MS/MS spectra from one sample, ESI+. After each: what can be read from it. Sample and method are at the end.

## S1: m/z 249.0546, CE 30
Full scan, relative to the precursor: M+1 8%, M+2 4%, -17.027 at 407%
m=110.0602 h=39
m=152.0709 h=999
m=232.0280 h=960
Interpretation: C8H9NO5S, seen as [M+NH4]+; assigned to Paracetamol sulfate, CC(=O)Nc1ccc(OS(=O)(=O)O)cc1. Class: Organic sulfuric acids and derivatives. (p = 0.96). It comes off at 90 s.
Ranked candidates for C8H9NO5S [M+NH4]+: Paracetamol sulfate, CC(=O)Nc1ccc(OS(=O)(=O)O)cc1: 96%; something else: 4%

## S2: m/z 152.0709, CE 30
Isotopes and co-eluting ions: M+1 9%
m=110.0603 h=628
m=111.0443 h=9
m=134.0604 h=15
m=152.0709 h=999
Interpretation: Ion formula C8H10NO2+; adduct and structure open. Possibly formed in the source. (p = 1.00). It comes off at 90 s.

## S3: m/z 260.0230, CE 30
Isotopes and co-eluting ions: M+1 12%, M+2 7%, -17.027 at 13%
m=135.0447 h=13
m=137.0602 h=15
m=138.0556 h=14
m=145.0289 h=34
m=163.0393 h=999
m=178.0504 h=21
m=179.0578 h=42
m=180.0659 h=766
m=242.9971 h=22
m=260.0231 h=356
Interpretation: Ion C9H10NO6S+, likely [M+H]+ of C9H9NO6S; structure open. Class: Cinnamic acids and derivatives. (p = 0.97). It comes off at 90 s.
Ranked candidates for C9H9NO6S [M+H]+: NC(=O)C=Cc1ccc(O)c(OS(=O)(=O)O)c1 (in silico): 11%; NC(=O)C=Cc1ccc(OS(=O)(=O)O)c(O)c1 (in silico): 8%; something else: 81%

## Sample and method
Organism: Homo sapiens
Instrument: Thermo Q Exactive Plus Orbitrap
Study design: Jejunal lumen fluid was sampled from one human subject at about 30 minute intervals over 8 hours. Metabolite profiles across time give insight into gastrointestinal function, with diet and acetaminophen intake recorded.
Run details: time: time point 13; material: jejunum lumen supernatant; method: HILIC, positive mode; factor: Time point 13
Study: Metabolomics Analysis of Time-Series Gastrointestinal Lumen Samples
